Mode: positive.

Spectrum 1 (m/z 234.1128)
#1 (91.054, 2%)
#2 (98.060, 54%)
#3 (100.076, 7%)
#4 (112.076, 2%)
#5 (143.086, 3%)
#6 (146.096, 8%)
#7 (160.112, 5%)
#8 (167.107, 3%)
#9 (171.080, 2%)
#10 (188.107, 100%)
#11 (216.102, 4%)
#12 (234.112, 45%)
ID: C13H16NO3+; most likely C13H15NO3 as [M+H]+. No structure assigned. Retention 5.7 min.
Chance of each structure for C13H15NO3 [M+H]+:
- 2-(6-oxopiperidin-2-yl)-2-phenylacetic acid, O=C1CCCC(C(C(=O)O)c2ccccc2)N1 (23%)
- other (77%)
Peak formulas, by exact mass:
- 98.060 = C5H8NO+
- 100.076 = C5H10NO+
- 146.096 = C10H12N+
- 160.112 = C11H14N+
- 188.107 = C12H14NO+
- 216.102 = C13H14NO2+
- 234.112 = C13H16NO3+ (precursor)

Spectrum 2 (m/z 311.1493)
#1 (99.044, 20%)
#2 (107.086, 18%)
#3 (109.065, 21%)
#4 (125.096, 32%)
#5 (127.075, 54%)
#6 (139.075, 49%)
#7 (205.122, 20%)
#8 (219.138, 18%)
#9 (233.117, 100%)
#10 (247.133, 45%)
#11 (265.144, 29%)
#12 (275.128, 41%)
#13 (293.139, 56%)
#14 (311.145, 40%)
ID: C16H23O6+; most likely C16H22O6 as [M+H]+. No structure assigned. Retention 5.8 min.
Peak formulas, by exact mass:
- 99.044 = C5H7O2+
- 107.086 = C8H11+
- 109.065 = C7H9O+
- 125.096 = C8H13O+
- 127.075 = C7H11O2+
- 139.075 = C8H11O2+
- 205.122 = C13H17O2+
- 219.138 = C14H19O2+
- 233.117 = C14H17O3+
- 247.133 = C15H19O3+
- 265.144 = C15H21O4+
- 275.128 = C16H19O4+
- 293.139 = C16H21O5+

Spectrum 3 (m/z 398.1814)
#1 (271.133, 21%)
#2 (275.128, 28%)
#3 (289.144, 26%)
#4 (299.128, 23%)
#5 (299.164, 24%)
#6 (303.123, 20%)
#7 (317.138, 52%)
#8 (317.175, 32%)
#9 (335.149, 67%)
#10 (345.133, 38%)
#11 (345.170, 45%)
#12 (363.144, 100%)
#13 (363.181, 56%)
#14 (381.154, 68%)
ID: C19H28NO8+; most likely C19H24O8 as [M+NH4]+. No structure assigned. Retention 5.7 min.
Peak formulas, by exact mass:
- 271.133 = C17H19O3+
- 275.128 = C16H19O4+
- 289.144 = C17H21O4+
- 299.128 = C18H19O4+
- 303.123 = C17H19O5+
- 317.138 = C18H21O5+
- 335.149 = C18H23O6+
- 345.133 = C19H21O6+
- 363.144 = C19H23O7+
- 381.154 = C19H25O8+

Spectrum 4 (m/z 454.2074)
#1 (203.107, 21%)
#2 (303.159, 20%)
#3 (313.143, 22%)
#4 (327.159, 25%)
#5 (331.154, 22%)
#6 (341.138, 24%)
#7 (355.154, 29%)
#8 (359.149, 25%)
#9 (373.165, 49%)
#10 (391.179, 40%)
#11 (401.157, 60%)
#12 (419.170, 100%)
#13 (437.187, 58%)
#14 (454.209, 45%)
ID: C22H32NO9+; most likely C22H28O9 as [M+NH4]+. No structure assigned. Retention 5.8 min.
Peak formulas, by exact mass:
- 203.107 = C13H15O2+
- 303.159 = C18H23O4+
- 313.143 = C19H21O4+
- 327.159 = C20H23O4+
- 331.154 = C19H23O5+
- 341.138 = C20H21O5+
- 355.154 = C21H23O5+
- 359.149 = C20H23O6+
- 373.165 = C21H25O6+
- 419.170 = C22H27O8+
- 454.209 = C22H32NO9+ (precursor)

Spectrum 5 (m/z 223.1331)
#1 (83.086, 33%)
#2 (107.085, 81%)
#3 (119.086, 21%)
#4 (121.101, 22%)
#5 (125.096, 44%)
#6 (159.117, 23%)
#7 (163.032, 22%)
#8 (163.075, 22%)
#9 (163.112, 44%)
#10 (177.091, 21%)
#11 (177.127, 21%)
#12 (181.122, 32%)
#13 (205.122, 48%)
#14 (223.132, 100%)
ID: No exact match. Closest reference: 2-(6-hydroxy-6-methyloctyl)-2H-furan-5-one, CCC(C)(O)CCCCCC1C=CC(=O)O1 ([M+H-H2O]+ 209.1536), shifted by +13.9793 (+O -H2). That gives C13H19O3+. Treat the relationship as a lead only. Retention 5.8 min.
Peak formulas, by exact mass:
- 83.086 = C6H11+
- 107.085 = C8H11+
- 119.086 = C9H11+
- 125.096 = C8H13O+
- 163.075 = C10H11O2+
- 163.112 = C11H15O+
- 177.127 = C12H17O+
- 205.122 = C13H17O2+
- 223.132 = C13H19O3+ (precursor)

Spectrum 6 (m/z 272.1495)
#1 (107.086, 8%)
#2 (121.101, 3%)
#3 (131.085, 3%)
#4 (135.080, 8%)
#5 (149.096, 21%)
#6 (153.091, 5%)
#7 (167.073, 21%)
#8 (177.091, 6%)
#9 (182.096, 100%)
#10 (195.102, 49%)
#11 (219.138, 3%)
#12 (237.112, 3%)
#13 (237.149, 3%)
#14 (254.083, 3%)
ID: Ion formula C13H22NO5+; adduct and structure open. Retention 5.8 min.
Peak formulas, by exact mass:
- 107.086 = C8H11+
- 135.080 = C9H11O+
- 149.096 = C10H13O+
- 153.091 = C9H13O2+
- 167.073 = C12H9N+•
- 177.091 = C11H13O2+
- 182.096 = C13H12N+
- 195.102 = C11H15O3+

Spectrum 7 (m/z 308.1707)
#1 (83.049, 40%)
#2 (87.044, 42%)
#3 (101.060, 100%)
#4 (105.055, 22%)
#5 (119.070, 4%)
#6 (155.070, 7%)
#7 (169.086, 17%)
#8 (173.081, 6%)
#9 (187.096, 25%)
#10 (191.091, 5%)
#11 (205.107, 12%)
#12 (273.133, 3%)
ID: C13H26NO7+; most likely C13H22O7 as [M+NH4]+. No structure assigned. Retention 5.8 min.
Chance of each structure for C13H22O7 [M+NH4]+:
- COC(=O)CC(C)OC(=O)CC(C)OC(=O)CC(C)O (13%)
- 3-[3-(4-hydroxybutanoyloxy)pentanoyloxy]butanoic acid, CCC(CC(=O)OC(C)CC(=O)O)OC(=O)CCCO (4%)
- other (83%)
Peak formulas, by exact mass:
- 83.049 = C5H7O+
- 87.044 = C4H7O2+
- 101.060 = C5H9O2+
- 105.055 = C4H9O3+
- 119.070 = C5H11O3+
- 155.070 = C8H11O3+
- 169.086 = C9H13O3+
- 173.081 = C8H13O4+
- 187.096 = C9H15O4+
- 191.091 = C8H15O5+
- 205.107 = C9H17O5+

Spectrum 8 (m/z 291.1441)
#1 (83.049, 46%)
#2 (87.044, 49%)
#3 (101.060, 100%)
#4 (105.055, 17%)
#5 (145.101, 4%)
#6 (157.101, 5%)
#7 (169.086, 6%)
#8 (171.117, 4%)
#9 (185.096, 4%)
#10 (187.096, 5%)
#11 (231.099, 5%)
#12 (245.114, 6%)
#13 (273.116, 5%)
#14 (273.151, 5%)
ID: C13H23O7+; most likely C13H22O7 as [M+H]+. No structure assigned. Retention 5.8 min.
Peak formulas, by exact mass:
- 83.049 = C5H7O+
- 87.044 = C4H7O2+
- 101.060 = C5H9O2+
- 105.055 = C4H9O3+
- 145.101 = C11H13+
- 157.101 = C12H13+
- 169.086 = C9H13O3+
- 187.096 = C9H15O4+

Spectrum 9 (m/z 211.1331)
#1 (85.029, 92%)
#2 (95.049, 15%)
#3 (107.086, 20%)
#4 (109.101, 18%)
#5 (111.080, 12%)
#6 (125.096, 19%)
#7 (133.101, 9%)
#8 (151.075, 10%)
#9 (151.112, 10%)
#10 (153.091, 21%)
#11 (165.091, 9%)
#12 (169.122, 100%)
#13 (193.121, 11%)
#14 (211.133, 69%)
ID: Ion formula C12H19O3+; adduct and structure open. Retention 5.6 min.
Peak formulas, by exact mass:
- 85.029 = C4H5O2+
- 95.049 = C6H7O+
- 107.086 = C8H11+
- 109.101 = C8H13+
- 111.080 = C7H11O+
- 125.096 = C8H13O+
- 133.101 = C10H13+
- 151.075 = C9H11O2+
- 151.112 = C10H15O+
- 153.091 = C9H13O2+
- 165.091 = C10H13O2+
- 169.122 = C10H17O2+
- 211.133 = C12H19O3+ (precursor)

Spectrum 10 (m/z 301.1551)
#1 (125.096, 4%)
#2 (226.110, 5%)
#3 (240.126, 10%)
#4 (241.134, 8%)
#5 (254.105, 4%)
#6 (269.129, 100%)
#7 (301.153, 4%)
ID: C17H21N2O3+; most likely C17H20N2O3 as [M+H]+. No structure assigned. Retention 5.9 min.
Peak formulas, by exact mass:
- 125.096 = C8H13O+
- 240.126 = C15H16N2O+•
- 241.134 = C15H17N2O+
- 269.129 = C16H17N2O2+
- 301.153 = C17H21N2O3+ (precursor)

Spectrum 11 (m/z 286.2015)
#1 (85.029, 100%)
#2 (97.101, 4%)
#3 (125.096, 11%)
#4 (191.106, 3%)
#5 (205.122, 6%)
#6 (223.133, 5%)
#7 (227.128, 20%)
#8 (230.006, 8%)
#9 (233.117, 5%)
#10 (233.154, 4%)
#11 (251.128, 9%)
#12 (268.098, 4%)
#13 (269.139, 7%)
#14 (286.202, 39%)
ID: Lipid: CAR 8:1 (C15H27NO4, [M+H]+). Retention 5.9 min.
Peak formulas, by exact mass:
- 85.029 = C4H5O2+
- 97.101 = C7H13+
- 125.096 = C8H13O+
- 205.122 = C13H17O2+
- 223.133 = C13H19O3+
- 227.128 = C12H19O4+
- 286.202 = C15H28NO4+ (precursor)

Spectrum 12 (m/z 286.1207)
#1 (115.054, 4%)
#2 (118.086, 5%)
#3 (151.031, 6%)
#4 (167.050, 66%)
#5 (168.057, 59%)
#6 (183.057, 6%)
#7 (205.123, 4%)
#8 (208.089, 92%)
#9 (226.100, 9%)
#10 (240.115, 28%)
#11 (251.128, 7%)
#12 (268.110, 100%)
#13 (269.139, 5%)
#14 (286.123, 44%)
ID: C14H21ClNO3+; most likely C14H20ClNO3 as [M+H]+. No structure assigned. Retention 5.6 min.
Peak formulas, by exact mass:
- 118.086 = C5H12NO2+
- 151.031 = C9H8Cl+
- 167.050 = C9H10ClN+•
- 168.057 = C9H11ClN+
- 183.057 = C10H12ClO+
- 208.089 = C12H15ClN+
- 226.100 = C12H17ClNO+
- 240.115 = C13H19ClNO+
- 268.110 = C14H19ClNO2+
- 286.123 = C14H21ClNO3+ (precursor)

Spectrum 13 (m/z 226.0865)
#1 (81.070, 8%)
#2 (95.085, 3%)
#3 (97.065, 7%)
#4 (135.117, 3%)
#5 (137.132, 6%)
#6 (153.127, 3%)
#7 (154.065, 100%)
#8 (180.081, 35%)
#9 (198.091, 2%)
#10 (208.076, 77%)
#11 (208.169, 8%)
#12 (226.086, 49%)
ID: Ion formula C14H12NO2+; adduct and structure open. Retention 5.7 min.
Peak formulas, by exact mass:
- 154.065 = C11H8N+
- 180.081 = C13H10N+
- 208.076 = C14H10NO+
- 226.086 = C14H12NO2+ (precursor)

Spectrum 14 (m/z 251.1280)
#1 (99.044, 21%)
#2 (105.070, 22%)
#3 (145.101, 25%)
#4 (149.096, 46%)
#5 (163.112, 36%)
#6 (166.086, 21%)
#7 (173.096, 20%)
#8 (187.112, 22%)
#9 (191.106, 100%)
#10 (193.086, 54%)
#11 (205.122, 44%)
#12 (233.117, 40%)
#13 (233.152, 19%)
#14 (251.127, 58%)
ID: Ion formula C14H19O4+; adduct and structure open. Retention 5.6 min.
Peak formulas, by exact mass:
- 99.044 = C5H7O2+
- 105.070 = C8H9+
- 145.101 = C11H13+
- 149.096 = C10H13O+
- 163.112 = C11H15O+
- 173.096 = C12H13O+
- 187.112 = C13H15O+
- 191.106 = C12H15O2+
- 193.086 = C11H13O3+
- 205.122 = C13H17O2+
- 233.117 = C14H17O3+
- 251.127 = C14H19O4+ (precursor)

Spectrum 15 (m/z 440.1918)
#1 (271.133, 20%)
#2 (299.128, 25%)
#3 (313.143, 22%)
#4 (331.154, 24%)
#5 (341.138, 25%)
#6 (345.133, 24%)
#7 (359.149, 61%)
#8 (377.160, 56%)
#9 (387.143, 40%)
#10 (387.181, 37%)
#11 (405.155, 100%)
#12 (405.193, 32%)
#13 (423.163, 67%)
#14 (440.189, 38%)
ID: C21H30NO9+; most likely C21H26O9 as [M+NH4]+. No structure assigned. Retention 5.6 min.
Peak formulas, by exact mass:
- 271.133 = C17H19O3+
- 299.128 = C18H19O4+
- 313.143 = C19H21O4+
- 331.154 = C19H23O5+
- 341.138 = C20H21O5+
- 345.133 = C19H21O6+
- 359.149 = C20H23O6+
- 377.160 = C20H25O7+
- 387.143 = C21H23O7+
- 405.155 = C21H25O8+
- 440.189 = C21H30NO9+ (precursor)

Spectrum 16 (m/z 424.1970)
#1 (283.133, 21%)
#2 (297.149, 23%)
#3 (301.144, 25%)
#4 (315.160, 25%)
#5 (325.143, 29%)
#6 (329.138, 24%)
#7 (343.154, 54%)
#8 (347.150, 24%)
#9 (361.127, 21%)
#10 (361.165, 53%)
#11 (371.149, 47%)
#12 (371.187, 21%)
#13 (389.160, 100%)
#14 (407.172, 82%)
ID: C21H30NO8+; most likely C21H26O8 as [M+NH4]+. No structure assigned. Retention 5.7 min.
Peak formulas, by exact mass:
- 283.133 = C18H19O3+
- 297.149 = C19H21O3+
- 301.144 = C18H21O4+
- 315.160 = C19H23O4+
- 325.143 = C20H21O4+
- 329.138 = C19H21O5+
- 343.154 = C20H23O5+
- 347.150 = C19H23O6+
- 361.127 = C19H21O7+
- 361.165 = C20H25O6+
- 371.149 = C21H23O6+
- 389.160 = C21H25O7+

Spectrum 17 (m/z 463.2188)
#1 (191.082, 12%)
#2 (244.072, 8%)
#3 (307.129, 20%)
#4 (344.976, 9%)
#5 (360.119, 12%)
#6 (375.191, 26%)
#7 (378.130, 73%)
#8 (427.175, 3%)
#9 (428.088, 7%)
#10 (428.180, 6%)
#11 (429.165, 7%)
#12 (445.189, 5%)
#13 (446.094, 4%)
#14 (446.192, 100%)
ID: Ion formula C22H31N4O7+; adduct and structure open. Retention 5.6 min.
Peak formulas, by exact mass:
- 191.082 = C10H11N2O2+
- 244.072 = C12H10N3O3+
- 307.129 = C15H19N2O5+
- 360.119 = C17H18N3O6+
- 375.191 = C20H27N2O5+
- 378.130 = C17H20N3O7+
- 428.180 = C22H26N3O6+
- 446.192 = C22H28N3O7+

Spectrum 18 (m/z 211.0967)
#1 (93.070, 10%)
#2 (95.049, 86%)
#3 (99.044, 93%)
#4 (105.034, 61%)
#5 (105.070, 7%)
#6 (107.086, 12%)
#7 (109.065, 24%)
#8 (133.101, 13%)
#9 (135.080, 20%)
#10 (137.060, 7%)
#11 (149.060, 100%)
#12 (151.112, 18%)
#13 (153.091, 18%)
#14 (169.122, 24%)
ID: Ion formula C11H15O4+; adduct and structure open. Retention 5.8 min.
Peak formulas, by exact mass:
- 93.070 = C7H9+
- 95.049 = C6H7O+
- 99.044 = C5H7O2+
- 105.034 = C7H5O+
- 105.070 = C8H9+
- 107.086 = C8H11+
- 109.065 = C7H9O+
- 133.101 = C10H13+
- 135.080 = C9H11O+
- 137.060 = C8H9O2+
- 149.060 = C9H9O2+
- 153.091 = C9H13O2+

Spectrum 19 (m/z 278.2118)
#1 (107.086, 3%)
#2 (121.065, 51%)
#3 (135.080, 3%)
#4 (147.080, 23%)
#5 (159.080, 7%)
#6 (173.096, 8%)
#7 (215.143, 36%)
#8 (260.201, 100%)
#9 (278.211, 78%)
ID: Neutral formula C17H27NO2 ([M+H]+); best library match Venlafaxine, SMILES COc1ccc(C(CN(C)C)C2(O)CCCCC2)cc1. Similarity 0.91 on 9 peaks. Retention 5.6 min.
Peak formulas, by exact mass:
- 121.065 = C8H9O+
- 135.080 = C9H11O+
- 147.080 = C10H11O+
- 215.143 = C15H19O+
- 260.201 = C17H26NO+
- 278.211 = C17H28NO2+ (precursor)

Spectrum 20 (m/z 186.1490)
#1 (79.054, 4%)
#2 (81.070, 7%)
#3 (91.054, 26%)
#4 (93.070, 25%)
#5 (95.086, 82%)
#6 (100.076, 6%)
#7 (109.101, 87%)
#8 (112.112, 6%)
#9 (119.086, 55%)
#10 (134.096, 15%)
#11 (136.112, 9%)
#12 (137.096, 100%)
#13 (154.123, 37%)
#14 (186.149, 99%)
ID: Ion formula C10H20NO2+; adduct and structure open. Retention 5.8 min.
Peak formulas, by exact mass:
- 79.054 = C6H7+
- 81.070 = C6H9+
- 91.054 = C7H7+
- 93.070 = C7H9+
- 95.086 = C7H11+
- 100.076 = C5H10NO+
- 109.101 = C8H13+
- 112.112 = C7H14N+
- 119.086 = C9H11+
- 134.096 = C9H12N+
- 136.112 = C9H14N+
- 137.096 = C9H13O+
- 154.123 = C9H16NO+
- 186.149 = C10H20NO2+ (precursor)

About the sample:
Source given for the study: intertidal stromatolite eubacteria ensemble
MS platform: Q Exactive
Run details: material: pool water (dissolved organic matter); setting: stromatolite barrage pool; method: C18 reverse phase, positive ESI, Q Exactive; site: S2; extract: methanol (100%)
Data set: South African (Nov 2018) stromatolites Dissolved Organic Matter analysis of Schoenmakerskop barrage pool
